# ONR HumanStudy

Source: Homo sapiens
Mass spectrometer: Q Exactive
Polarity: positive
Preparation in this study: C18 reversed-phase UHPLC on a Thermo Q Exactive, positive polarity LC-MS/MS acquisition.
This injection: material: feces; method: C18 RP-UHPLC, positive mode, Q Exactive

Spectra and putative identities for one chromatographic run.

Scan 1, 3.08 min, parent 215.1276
79.0543 -> I=4.8 = C6H7+
81.0699 -> I=6.3 = C6H9+
95.0854 -> I=16.1 = C7H11+
105.0698 -> I=18.9 = C8H9+
123.0804 -> I=92.7
124.0838 -> I=9.6
133.0648 -> I=7.0 = C9H9O+ loss of C2H10O3
151.0753 -> I=100.0 = C9H11O2+ loss of C2H8O2
152.0787 -> I=11.1
197.1171 -> I=6.5 = C11H17O3+ loss of H2O
ID: Ion C11H19O4+, likely [M+H]+ of C11H18O4; structure open. Estimated probability 0.93.
Possible structures for C11H18O4 [M+H]+ (probability): 11% COC(=O)CCC=CCCCC(=O)OC (in silico); 9% dimethyl 2-(4-methylpent-4-enyl)propanedioate, C=C(C)CCCC(C(=O)OC)C(=O)OC; 4% dimethyl (Z)-3-methyloct-2-enedioate, COC(=O)C=C(C)CCCCC(=O)OC; 76% other

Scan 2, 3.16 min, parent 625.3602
181.0499 -> I=25.9
191.0731 -> I=17.6
205.0471 -> I=100.0
301.1533 -> I=39.2 = C17H21N2O3+
343.1645 -> I=28.6 = C19H23N2O4+
344.1727 -> I=97.0
468.2500 -> I=97.7
469.2528 -> I=30.9
593.3333 -> I=61.7 = C33H45N4O6+ loss of CH4O
594.3374 -> I=33.0
ID: Ion C34H49N4O7+, likely [M+H]+ of C34H48N4O7; structure open. Likely class: Tetrapyrroles and derivatives. Estimated probability 0.92.

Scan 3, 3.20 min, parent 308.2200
93.0697 -> I=2.2 = C7H9+
99.0439 -> I=4.0 = C5H7O2+
107.0490 -> I=2.6 = C7H7O+
107.0855 -> I=2.2 = C8H11+
123.0803 -> I=2.5
135.0804 -> I=2.3 = C9H11O+
273.1841 -> I=2.3 = C18H25O2+ loss of H2O + NH3
290.2105 -> I=24.1 = C18H28NO2+ loss of H2O
291.2193 -> I=4.2
308.2209 -> I=100.0 = precursor
ID: Ion formula C18H30NO3+; adduct and structure open. Estimated probability 1.00.

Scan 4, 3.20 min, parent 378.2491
55.0547 -> I=6.4 = C4H7+
59.0495 -> I=100.0 = C3H7O+
83.0492 -> I=8.2 = C5H7O+
99.0440 -> I=6.0 = C5H7O2+
101.0597 -> I=10.1 = C5H9O2+
107.0855 -> I=4.2 = C8H11+
109.0648 -> I=4.5 = C7H9O+
125.0962 -> I=5.8
209.1172 -> I=4.8
343.2124 -> I=4.1 = C18H31O6+ loss of H2O + NH3
ID: Ion C18H36NO7+, likely [M+NH4]+ of C18H32O7; structure open. Estimated probability 0.99.

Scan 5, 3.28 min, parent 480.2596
85.0284 -> I=8.8 = C4H5O2+
107.0491 -> I=100.0 = C7H7O+
108.0524 -> I=6.8
133.0648 -> I=6.5 = C9H9O+
137.0598 -> I=5.7
147.0804 -> I=7.3 = C10H11O+
189.1274 -> I=24.1 = C13H17O+
283.1684 -> I=38.5 = C19H23O2+
284.1718 -> I=9.4
447.3470 -> I=4.3
ID: Level 2: 2-[1,7-bis(4-hydroxyphenyl)heptan-3-yloxy]-6-(hydroxymethyl)oxane-3,4,5-triol | C25H34O8 | [M+NH4]+ | C(O)C1OC(OC(CCCCc2ccc(O)cc2)CCc2ccc(O)cc2)C(O)C(O)C1O No standard was run, so an isomer is possible. Class: Phenylpropanoids and polyketides / Diarylheptanoids.

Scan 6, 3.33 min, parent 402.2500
99.0439 -> I=38.3 = C5H7O2+
123.0803 -> I=42.7
125.0959 -> I=27.8
165.0909 -> I=44.8 = C10H13O2+
167.0703 -> I=20.7 = C9H11O3+
183.1014 -> I=29.9 = C10H15O3+
267.1630 -> I=23.5
331.1889 -> I=30.2 = C20H27O4+ loss of H9NO3
349.2003 -> I=100.0 = C20H29O5+ loss of 2 H2O + NH3
350.2040 -> I=27.2
ID: Ion formula C20H36NO7+; adduct and structure open. Estimated probability 1.00.

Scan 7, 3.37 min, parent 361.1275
59.0495 -> I=38.5 = C3H7O+
85.0284 -> I=39.3 = C4H5O2+
125.0962 -> I=31.0
167.0703 -> I=95.9 = C9H11O3+
179.0702 -> I=66.7 = C10H11O3+
181.0498 -> I=50.1 = C9H9O4+
207.0652 -> I=30.9 = C11H11O4+
255.1132 -> I=36.2
329.1014 -> I=100.0 = C18H17O6+ loss of CH4O
330.1060 -> I=34.7
ID: Ion C19H21O7+, likely [M+H]+ of C19H20O7; structure open. Estimated probability 0.95.

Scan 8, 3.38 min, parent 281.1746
71.0493 -> I=31.7 = C4H7O+
127.1118 -> I=100.0 = C8H15O+
155.1065 -> I=48.9 = C9H15O2+
159.0804 -> I=17.8
177.0911 -> I=45.8 = C11H13O2+
195.1046 -> I=21.6
211.0755 -> I=24.8
245.1530 -> I=33.6 = C16H21O2+ loss of 2 H2O
263.1634 -> I=22.0 = C16H23O3+ loss of H2O
281.1767 -> I=29.2 = precursor
ID: Ion formula C16H25O4+; adduct and structure open. Estimated probability 0.99.

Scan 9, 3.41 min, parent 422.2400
123.0416 -> I=91.7
125.0961 -> I=61.0
175.0966 -> I=48.0 = C8H15O4+
189.1120 -> I=54.6 = C9H17O4+
213.1118 -> I=72.1 = C11H17O4+
217.1067 -> I=78.6 = C10H17O5+
227.1275 -> I=100.0 = C12H19O4+
231.1223 -> I=57.9 = C11H19O5+
245.1378 -> I=95.2 = C12H21O5+
387.2008 -> I=72.2 = C19H31O8+ loss of H2O + NH3
ID: Ion formula C19H36NO9+; adduct and structure open. Likely class: Glycerolipids. Estimated probability 1.00.

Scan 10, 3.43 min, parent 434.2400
83.0854 -> I=17.7 = C6H11+
123.0804 -> I=37.1
125.0960 -> I=16.7
167.0702 -> I=20.0 = C9H11O3+
175.0967 -> I=24.9 = C8H15O4+
181.0494 -> I=20.0 = C9H9O4+
213.1120 -> I=100.0 = C11H17O4+
227.1275 -> I=16.3 = C12H19O4+
231.1220 -> I=22.5 = C11H19O5+
399.2008 -> I=51.1 = C20H31O8+ loss of H2O + NH3
ID: Ion C20H36NO9+, likely [M+NH4]+ of C20H32O9; structure open. Estimated probability 0.96.

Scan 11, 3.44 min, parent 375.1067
71.0494 -> I=6.6 = C4H7O+
93.0698 -> I=6.7 = C7H9+
99.0440 -> I=9.8 = C5H7O2+
107.0855 -> I=7.9 = C8H11+
125.0962 -> I=12.6
153.0910 -> I=8.7 = C9H13O2+
345.0602 -> I=65.6 = C17H13O8+ loss of C2H6
346.0641 -> I=13.9
360.0839 -> I=21.1
375.1068 -> I=100.0 = precursor
ID: Ion C19H19O8+, likely [M+H]+ of C19H18O8; structure open. Estimated probability 1.00.
Possible structures for C19H18O8 [M+H]+ (probability): 14% skullcapflavone II, COc1cccc(O)c1-c1cc(=O)c2c(O)c(OC)c(OC)c(OC)c2o1; 3% Calycopterin, COc1c(OC)c(O)c2c(=O)c(OC)c(-c3ccc(O)cc3)oc2c1OC; 83% other

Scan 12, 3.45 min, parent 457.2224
59.0495 -> I=15.4 = C3H7O+
95.0490 -> I=49.5 = C6H7O+
107.0854 -> I=15.3 = C8H11+
109.0648 -> I=13.4 = C7H9O+
185.1322 -> I=18.9 = C14H17+
227.1792 -> I=100.0 = C17H23+
228.1828 -> I=18.1
295.1321 -> I=14.7 = C19H19O3+
307.2047 -> I=15.1 = C22H27O+
351.1953 -> I=28.8 = C23H27O3+
ID: Ion formula C26H33O7+; adduct and structure open. Estimated probability 0.98.

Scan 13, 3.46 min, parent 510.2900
97.1012 -> I=37.1 = C7H13+
107.0855 -> I=35.4 = C8H11+
121.1013 -> I=43.1 = C9H13+
125.0962 -> I=77.3
167.1067 -> I=32.9 = C10H15O2+
189.1120 -> I=60.2 = C9H17O4+
227.1274 -> I=64.2 = C12H19O4+
245.1378 -> I=100.0 = C12H21O5+
305.1591 -> I=48.2 = C14H25O7+
475.2530 -> I=44.3 = C23H39O10+ loss of H2O + NH3
ID: Ion C23H44NO11+, likely [M+NH4]+ of C23H40O11; structure open. Estimated probability 0.97.

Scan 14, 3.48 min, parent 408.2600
83.0856 -> I=61.1 = C6H11+
97.1011 -> I=35.5 = C7H13+
111.0804 -> I=41.3 = C7H11O+
125.0961 -> I=59.0
175.0965 -> I=52.2 = C8H15O4+
203.1275 -> I=28.4 = C10H19O4+
217.1428 -> I=42.3 = C11H21O4+
231.1221 -> I=39.3 = C11H19O5+
245.1376 -> I=45.0 = C12H21O5+
373.2224 -> I=100.0 = C19H33O7+ loss of H2O + NH3
ID: Ion formula C19H38NO8+; adduct and structure open. Estimated probability 0.99.

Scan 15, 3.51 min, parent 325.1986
93.0697 -> I=71.1 = C7H9+
95.0854 -> I=84.3 = C7H11+
97.0646 -> I=72.0 = C6H9O+
99.0439 -> I=93.2 = C5H7O2+
121.0648 -> I=75.2 = C8H9O+
123.0805 -> I=79.2
137.0597 -> I=68.8 = C8H9O2+
155.1066 -> I=74.3 = C9H15O2+
163.1117 -> I=100.0 = C11H15O+
325.2035 -> I=81.6 = precursor
ID: Ion formula C18H29O5+; adduct and structure open. Estimated probability 1.00.

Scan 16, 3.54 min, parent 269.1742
67.0545 -> I=70.2 = C5H7+
79.0543 -> I=29.3 = C6H7+
81.0699 -> I=100.0 = C6H9+
93.0698 -> I=78.8 = C7H9+
95.0854 -> I=30.9 = C7H11+
107.0854 -> I=37.6 = C8H11+
149.1325 -> I=61.1 = C11H17+
159.1166 -> I=53.7 = C12H15+
177.1272 -> I=28.1 = C12H17O+ loss of C3H8O3
269.1739 -> I=78.2 = precursor
ID: Ion formula C15H25O4+; adduct and structure open. Estimated probability 1.00.

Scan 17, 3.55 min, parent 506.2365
99.0441 -> I=8.3 = C5H7O2+
125.0961 -> I=12.8
133.1012 -> I=7.9 = C10H13+
137.0598 -> I=17.0 = C8H9O2+
161.0598 -> I=9.0 = C10H9O2+
227.1277 -> I=18.6 = C12H19O4+
245.1420 -> I=9.2
309.1475 -> I=100.0 = C20H21O3+
310.1508 -> I=25.1
447.3470 -> I=8.3
ID: Ion C26H36NO9+, likely [M+NH4]+ of C26H32O9; structure open. Estimated probability 0.91.

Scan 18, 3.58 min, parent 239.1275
59.0495 -> I=8.7 = C3H7O+
105.0335 -> I=100.0 = C7H5O+
106.0368 -> I=9.1
163.0752 -> I=85.5 = C10H11O2+ loss of C3H8O2
164.0786 -> I=11.8
ID: Ion C13H19O4+, likely [M+H]+ of C13H18O4; structure open. Likely class: Benzene and substituted derivatives. Estimated probability 0.96.

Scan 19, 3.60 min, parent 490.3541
70.0653 -> I=13.9 = C4H8N+
121.0649 -> I=12.2 = C8H9O+
161.1322 -> I=22.1 = C12H17+
255.2102 -> I=17.3 = C19H27+
273.2207 -> I=45.3 = C19H29O+
383.2939 -> I=25.4 = C26H39O2+
412.3206 -> I=22.0 = C27H42NO2+ loss of C2H6O3
430.3314 -> I=100.0 = C27H44NO3+ loss of C2H4O2
431.3348 -> I=39.3
490.3528 -> I=72.8 = precursor
ID: Ion C29H48NO5+, likely [M+H]+ of C29H47NO5; structure open. Likely class: Steroids and steroid derivatives. Estimated probability 0.95.
Possible structures for C29H47NO5 [M+H]+ (probability): 10% CC(=O)OC1CC(CO)CNC12OC1CC3C4CCC5CC(O)CCC5(C)C4CCC3(C)C1C2C (in silico); 90% other

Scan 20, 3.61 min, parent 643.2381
131.0493 -> I=12.0 = C9H7O+
167.0702 -> I=87.0 = C9H11O3+
173.0596 -> I=14.5 = C11H9O2+
181.0496 -> I=100.0 = C9H9O4+
182.0532 -> I=14.2
191.0704 -> I=97.5 = C11H11O3+
225.0754 -> I=14.0 = C11H13O5+
233.0806 -> I=11.4 = C13H13O4+
263.0910 -> I=13.8 = C14H15O5+
417.1538 -> I=27.5 = C22H25O8+
ID: Ion C33H39O13+, likely [M+H]+ of C33H38O13; structure open. Estimated probability 0.89.

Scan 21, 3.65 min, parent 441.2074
59.0495 -> I=100.0 = C3H7O+
99.0440 -> I=26.7 = C5H7O2+
111.0804 -> I=35.9 = C7H11O+
117.0910 -> I=43.5 = C6H13O2+
125.0961 -> I=61.5
189.1147 -> I=27.8
197.0786 -> I=86.4 = C8H14NaO4+
211.0941 -> I=99.3 = C9H16NaO4+
253.1041 -> I=58.7 = C11H18NaO5+
267.1198 -> I=80.6 = C12H20NaO5+
ID: Ion C20H34NaO9+, likely [M+Na]+ of C20H34O9; structure open. Estimated probability 0.94.

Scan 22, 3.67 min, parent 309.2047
99.0439 -> I=100.0 = C5H7O2+
107.0854 -> I=65.9 = C8H11+
109.0647 -> I=56.2 = C7H9O+
123.0805 -> I=70.9
125.0960 -> I=54.7
127.1117 -> I=58.6 = C8H15O+
205.1222 -> I=96.8 = C13H17O2+
223.1326 -> I=61.3 = C13H19O3+ loss of C5H10O
291.1941 -> I=86.1 = C18H27O3+ loss of H2O
309.2082 -> I=85.9 = precursor
ID: Ion formula C18H29O4+; adduct and structure open. Estimated probability 0.99.

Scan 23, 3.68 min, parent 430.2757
95.0854 -> I=21.9 = C7H11+
97.1011 -> I=30.6 = C7H13+
107.0855 -> I=37.8 = C8H11+
119.0855 -> I=28.1 = C9H11+
123.0804 -> I=61.6
125.0961 -> I=90.6
143.1067 -> I=47.9 = C8H15O2+
189.1121 -> I=32.1 = C9H17O4+
227.1275 -> I=100.0 = C12H19O4+
413.2162 -> I=30.7
ID: Ion C22H40NO7+, likely [M+NH4]+ of C22H36O7; structure open. Estimated probability 0.92.

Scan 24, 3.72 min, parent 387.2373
55.0546 -> I=36.1 = C4H7+
79.0543 -> I=21.9 = C6H7+
81.0699 -> I=18.4 = C6H9+
83.0855 -> I=34.7 = C6H11+
97.1011 -> I=92.2 = C7H13+
107.0854 -> I=34.0 = C8H11+
125.0961 -> I=100.0
189.1121 -> I=67.2 = C9H17O4+
227.1312 -> I=16.8
387.2374 -> I=36.4 = precursor
ID: Ion formula C20H35O7+; adduct and structure open. Estimated probability 1.00.

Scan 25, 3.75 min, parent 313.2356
67.0545 -> I=62.8 = C5H7+
81.0699 -> I=87.3 = C6H9+
83.0855 -> I=52.9 = C6H11+
93.0697 -> I=58.6 = C7H9+
95.0854 -> I=62.0 = C7H11+
107.0854 -> I=51.1 = C8H11+
109.1011 -> I=56.3 = C8H13+
125.0960 -> I=46.5
277.2153 -> I=100.0 = C18H29O2+ loss of 2 H2O
295.1315 -> I=51.8
ID: Ion formula C18H33O4+; adduct and structure open. Estimated probability 1.00.

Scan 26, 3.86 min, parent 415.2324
55.0546 -> I=18.9 = C4H7+
83.0855 -> I=26.6 = C6H11+
97.1011 -> I=86.0 = C7H13+
107.0854 -> I=21.0 = C8H11+
125.0960 -> I=100.0
126.0994 -> I=9.8
171.1013 -> I=12.6 = C9H15O3+
189.1120 -> I=68.0 = C9H17O4+
227.1274 -> I=38.0 = C12H19O4+
415.2324 -> I=32.1 = precursor
ID: Ion formula C21H35O8+; adduct and structure open. Estimated probability 0.94.

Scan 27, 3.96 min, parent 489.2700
97.1011 -> I=25.7 = C7H13+
99.0439 -> I=22.8 = C5H7O2+
107.0855 -> I=24.5 = C8H11+
121.1012 -> I=28.8 = C9H13+
125.0961 -> I=58.3
163.1115 -> I=28.3 = C11H15O+
189.1120 -> I=41.4 = C9H17O4+
227.1273 -> I=100.0 = C12H19O4+
245.1377 -> I=68.6 = C12H21O5+
430.3304 -> I=38.3
ID: Ion formula C24H41O10+; adduct and structure open. Estimated probability 0.98.

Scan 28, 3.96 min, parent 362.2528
59.0495 -> I=35.6 = C3H7O+
81.0700 -> I=39.7 = C6H9+
95.0854 -> I=44.0 = C7H11+
99.0804 -> I=38.5 = C6H11O+
107.0855 -> I=42.7 = C8H11+
109.1013 -> I=39.8 = C8H13+
125.0960 -> I=63.0
155.1065 -> I=39.4 = C9H15O2+
167.0701 -> I=100.0 = C9H11O3+
291.1946 -> I=50.0 = C18H27O3+ loss of H9NO3
ID: Ion formula C18H36NO6+; adduct and structure open. Estimated probability 1.00.

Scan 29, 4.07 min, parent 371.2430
55.0547 -> I=40.7 = C4H7+
67.0545 -> I=64.6 = C5H7+
81.0700 -> I=39.1 = C6H9+
83.0856 -> I=35.1 = C6H11+
93.0707 -> I=31.5 = C7H9+
95.0855 -> I=51.7 = C7H11+
97.1012 -> I=52.2 = C7H13+
107.0855 -> I=49.2 = C8H11+
109.1012 -> I=100.0 = C8H13+
125.0961 -> I=80.8
ID: Ion formula C20H35O6+; adduct and structure open. This ion alone may not settle the call. Estimated probability 0.91.

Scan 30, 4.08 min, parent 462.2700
83.0492 -> I=70.1 = C5H7O+
99.0439 -> I=71.9 = C5H7O2+
107.0854 -> I=54.2 = C8H11+
125.0961 -> I=93.4
137.0963 -> I=59.7 = C9H13O+
189.1121 -> I=62.5 = C9H17O4+
227.1273 -> I=100.0 = C12H19O4+
239.1272 -> I=91.6 = C13H19O4+
245.1379 -> I=92.0 = C12H21O5+
259.1527 -> I=70.5 = C13H23O5+
ID: Ion formula C22H40NO9+; adduct and structure open. Estimated probability 0.95.

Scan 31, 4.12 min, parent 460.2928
59.0495 -> I=39.7 = C3H7O+
71.0494 -> I=35.4 = C4H7O+
83.0491 -> I=33.4 = C5H7O+
99.0440 -> I=56.6 = C5H7O2+
107.0854 -> I=43.0 = C8H11+
125.0962 -> I=50.1
163.1138 -> I=44.3
217.1432 -> I=100.0 = C11H21O4+
227.1313 -> I=66.6
425.2527 -> I=37.5 = C23H37O7+ loss of H2O + NH3
ID: Ion formula C23H42NO8+; adduct and structure open. Estimated probability 1.00.

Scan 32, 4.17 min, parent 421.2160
93.0708 -> I=9.5 = C7H9+
107.0856 -> I=10.3 = C8H11+
123.0418 -> I=13.9 = C5H8NaO2+
123.1168 -> I=9.0 = C9H15+
125.0976 -> I=15.4
211.0942 -> I=57.4 = C9H16NaO4+
217.1465 -> I=9.0
233.1145 -> I=100.0 = C12H18NaO3+
234.1178 -> I=17.2
385.2599 -> I=10.4
ID: Ion C21H34NaO7+, likely [M+Na]+ of C21H34O7; structure open. Estimated probability 0.93.

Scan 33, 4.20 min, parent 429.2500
81.0699 -> I=43.9 = C6H9+
93.0698 -> I=36.4 = C7H9+
95.0855 -> I=34.0 = C7H11+
97.1012 -> I=62.2 = C7H13+
99.0440 -> I=49.3 = C5H7O2+
107.0855 -> I=64.6 = C8H11+
121.1011 -> I=50.8 = C9H13+
125.0962 -> I=100.0
139.1135 -> I=50.2
429.2514 -> I=34.9 = precursor
ID: Ion formula C22H37O8+; adduct and structure open. Estimated probability 0.98.

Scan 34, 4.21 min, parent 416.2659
99.0440 -> I=100.0 = C5H7O2+
101.0597 -> I=43.7 = C5H9O2+
109.1012 -> I=38.1 = C8H13+
125.0962 -> I=57.6
167.0700 -> I=50.8 = C9H11O3+
175.1115 -> I=41.6 = C12H15O+
189.1122 -> I=38.5 = C9H17O4+
193.1224 -> I=65.9 = C12H17O2+
211.1328 -> I=91.4 = C12H19O3+
227.1272 -> I=45.2 = C12H19O4+
ID: Ion C21H38NO7+, likely [M+NH4]+ of C21H34O7; structure open. Estimated probability 0.96.

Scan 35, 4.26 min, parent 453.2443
97.1011 -> I=13.1 = C7H13+
107.0855 -> I=9.5 = C8H11+
125.0961 -> I=20.7
135.1170 -> I=12.6 = C10H15+
163.1116 -> I=18.6 = C11H15O+
209.1150 -> I=24.3 = C10H18NaO3+
211.0940 -> I=9.6 = C9H16NaO4+
227.1275 -> I=34.9 = C12H19O4+
265.1402 -> I=14.0 = C13H22NaO4+
453.2450 -> I=100.0 = precursor
ID: Ion formula C22H38NaO8+; adduct and structure open. This ion alone may not settle the call. Estimated probability 0.97.

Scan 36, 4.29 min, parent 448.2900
97.1012 -> I=41.3 = C7H13+
123.1169 -> I=35.8 = C9H15+
125.0962 -> I=75.4
187.1329 -> I=31.3 = C10H19O3+
189.1123 -> I=84.9 = C9H17O4+
227.1276 -> I=90.1 = C12H19O4+
243.1222 -> I=48.3 = C12H19O5+
243.1583 -> I=47.8 = C13H23O4+
245.1378 -> I=100.0 = C12H21O5+
413.2537 -> I=47.3 = C22H37O7+ loss of H2O + NH3
ID: Ion formula C22H42NO8+; adduct and structure open. Estimated probability 0.99.

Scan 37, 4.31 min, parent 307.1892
67.0545 -> I=23.3 = C5H7+
95.0853 -> I=23.2 = C7H11+
107.0854 -> I=29.1 = C8H11+
163.0753 -> I=61.1 = C10H11O2+
193.1223 -> I=19.6 = C12H17O2+
205.1223 -> I=100.0 = C13H17O2+
289.1788 -> I=89.1 = C18H25O3+ loss of H2O
290.1821 -> I=23.4
291.1987 -> I=24.4
307.1928 -> I=33.0 = precursor
ID: Ion formula C18H27O4+; adduct and structure open. Estimated probability 1.00.

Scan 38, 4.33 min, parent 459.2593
97.1012 -> I=25.1 = C7H13+
99.0440 -> I=28.4 = C5H7O2+
107.0854 -> I=34.2 = C8H11+
109.1012 -> I=37.2 = C8H13+
125.0962 -> I=50.5
133.1012 -> I=55.6 = C10H13+
151.1117 -> I=41.1 = C10H15O+
189.1121 -> I=29.5 = C9H17O4+
227.1275 -> I=71.0 = C12H19O4+
253.1429 -> I=100.0 = C14H21O4+
ID: Ion formula C23H39O9+; adduct and structure open. Estimated probability 0.96.
